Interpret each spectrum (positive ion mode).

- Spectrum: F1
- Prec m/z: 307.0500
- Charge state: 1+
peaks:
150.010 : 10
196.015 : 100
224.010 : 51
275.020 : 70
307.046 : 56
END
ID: No annotation. Eluted at 4.5 min.

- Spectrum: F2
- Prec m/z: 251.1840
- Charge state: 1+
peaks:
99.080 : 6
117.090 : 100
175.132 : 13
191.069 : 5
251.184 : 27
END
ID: Assigned ions: 175.132 C9H19O3+, 117.090 C6H13O2+, 99.080 C6H11O+. Likely formula C12H26O5 ([M+H]+, ion C12H27O5+). Class: Organooxygen compounds. (p = 0.98). Eluted at 4.6 min.
Structure candidates for C12H26O5 [M+H]+, most likely first: CC(O)COCC(C)OC(C)COCC(C)O 0.29; Tetrapropylene glycol, CC(O)COC(C)COC(C)COC(C)CO 0.18; CC(O)COC(C)COCC(C)OCC(C)O 0.17; 1-[2-[2-(2-hydroxypropoxy)propoxy]propoxy]propan-2-ol, CC(O)COCC(C)OCC(C)OCC(C)O 0.09; 3-[3-[3-(3-hydroxypropoxy)propoxy]propoxy]propan-1-ol, OCCCOCCCOCCCOCCCO 0.09; not listed 0.18

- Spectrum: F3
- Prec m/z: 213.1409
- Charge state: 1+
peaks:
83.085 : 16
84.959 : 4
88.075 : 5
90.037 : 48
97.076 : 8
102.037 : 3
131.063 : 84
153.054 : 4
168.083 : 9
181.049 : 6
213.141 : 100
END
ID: Main product ions: 131.063 C5H11N2S+, 90.037 C3H8NS+, 83.085 C6H11+. Likely formula C11H20N2S ([M+H]+, ion C11H21N2S+). (p = 0.94). Eluted at 5.0 min.

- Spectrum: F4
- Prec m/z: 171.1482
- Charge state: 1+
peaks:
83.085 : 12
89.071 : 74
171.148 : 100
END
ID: Peaks explained: 89.071 C3H9N2O+, 83.085 C6H11+. Likely formula C9H18N2O ([M+H]+, ion C9H19N2O+). (p = 0.94). Eluted at 5.5 min.
Structure candidates for C9H18N2O [M+H]+, most likely first: 2-amino-N-cyclohexylpropanamide, CC(N)C(=O)NC1CCCCC1 0.08; 2-(methylamino)-N-(1-methylcyclopentyl)acetamide, CNCC(=O)NC1(C)CCCC1 0.04; 1-Cyclohexyl-3-ethylurea, CCNC(=O)NC1CCCCC1 0.04; not listed 0.84

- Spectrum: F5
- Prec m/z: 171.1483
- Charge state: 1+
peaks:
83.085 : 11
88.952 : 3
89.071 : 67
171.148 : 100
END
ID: Fragments: 89.071 C3H9N2O+, 83.085 C6H11+. Likely formula C9H18N2O ([M+H]+, ion C9H19N2O+). (p = 0.94). Eluted at 5.6 min.
Structure candidates for C9H18N2O [M+H]+, most likely first: 2-amino-N-cyclohexylpropanamide, CC(N)C(=O)NC1CCCCC1 0.08; 2-(methylamino)-N-(1-methylcyclopentyl)acetamide, CNCC(=O)NC1(C)CCCC1 0.04; 1-Cyclohexyl-3-ethylurea, CCNC(=O)NC1CCCCC1 0.04; not listed 0.84

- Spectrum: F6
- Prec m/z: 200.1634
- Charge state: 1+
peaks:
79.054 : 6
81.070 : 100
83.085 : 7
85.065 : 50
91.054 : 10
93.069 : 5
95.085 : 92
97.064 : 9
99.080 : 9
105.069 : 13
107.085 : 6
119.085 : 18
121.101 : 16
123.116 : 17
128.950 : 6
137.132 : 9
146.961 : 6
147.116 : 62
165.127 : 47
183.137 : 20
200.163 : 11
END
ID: Fragments: 147.116 C11H15+, 95.085 C7H11+, 85.065 C5H9O+, 81.070 C6H9+. Composition C11H22NO2+; not identified further. (p = 0.96). Eluted at 6.2 min.

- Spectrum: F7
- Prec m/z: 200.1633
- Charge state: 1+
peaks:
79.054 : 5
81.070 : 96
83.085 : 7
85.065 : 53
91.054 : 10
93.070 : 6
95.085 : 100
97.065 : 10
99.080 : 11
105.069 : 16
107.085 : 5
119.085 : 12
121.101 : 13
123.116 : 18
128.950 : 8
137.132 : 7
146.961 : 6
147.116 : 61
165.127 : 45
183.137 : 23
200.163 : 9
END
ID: Main product ions: 183.137 C11H19O2+, 165.127 C11H17O+, 147.116 C11H15+, 95.085 C7H11+, 85.065 C5H9O+, 81.070 C6H9+. Composition C11H22NO2+; not identified further. (p = 0.96). Eluted at 6.4 min.

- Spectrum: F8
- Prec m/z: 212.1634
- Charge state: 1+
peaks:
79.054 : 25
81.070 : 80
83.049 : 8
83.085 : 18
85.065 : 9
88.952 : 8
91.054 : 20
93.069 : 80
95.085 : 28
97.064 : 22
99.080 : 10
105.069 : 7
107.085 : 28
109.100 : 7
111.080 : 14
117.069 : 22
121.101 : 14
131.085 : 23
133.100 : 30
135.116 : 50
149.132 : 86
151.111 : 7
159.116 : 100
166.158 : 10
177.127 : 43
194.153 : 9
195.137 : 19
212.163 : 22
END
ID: Fragment formulas: 159.116 C12H15+, 149.132 C11H17+, 93.069 C7H9+, 81.070 C6H9+. Composition C12H22NO2+; not identified further. (p = 1.00). Eluted at 6.6 min.

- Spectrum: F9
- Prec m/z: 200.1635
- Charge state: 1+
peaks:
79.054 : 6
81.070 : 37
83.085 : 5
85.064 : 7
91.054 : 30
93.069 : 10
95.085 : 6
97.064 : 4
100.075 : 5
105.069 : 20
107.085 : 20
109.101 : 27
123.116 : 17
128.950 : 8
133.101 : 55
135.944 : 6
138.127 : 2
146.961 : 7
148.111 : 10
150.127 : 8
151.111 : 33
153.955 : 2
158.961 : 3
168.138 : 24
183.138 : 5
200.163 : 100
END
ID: Likely formula C11H21NO2 ([M+H]+, ion C11H22NO2+). (p = 0.91). Eluted at 6.7 min.

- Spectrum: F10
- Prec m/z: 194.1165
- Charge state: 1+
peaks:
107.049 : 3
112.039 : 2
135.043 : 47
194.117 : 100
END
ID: Main product ions: 135.043 C8H7O2+, 112.039 C5H6NO2+, 107.049 C7H7O+. Composition C11H16NO2+; not identified further. (p = 0.99). Eluted at 7.0 min.

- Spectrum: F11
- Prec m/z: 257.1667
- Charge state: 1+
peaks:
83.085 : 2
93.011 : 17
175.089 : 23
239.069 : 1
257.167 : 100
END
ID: Main product ions: 175.089 C7H15N2OS+, 83.085 C6H11+. Likely formula C13H24N2OS ([M+H]+, ion C13H25N2OS+). (p = 0.98). Eluted at 7.1 min.

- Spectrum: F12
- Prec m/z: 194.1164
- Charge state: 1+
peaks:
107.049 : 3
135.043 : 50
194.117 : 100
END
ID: Fragment formulas: 135.043 C8H7O2+, 107.049 C7H7O+. Composition C11H16NO2+; not identified further. (p = 0.99). Eluted at 7.1 min.

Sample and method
Source given for the study: environmental samples
MS platform: Q Exactive
Material: soil dissolved organic matter
Extract: solid phase extraction (PPL), methanol
Setting: Amazon rain-forest soil
Method: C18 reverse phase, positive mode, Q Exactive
Data set: Soil DOM
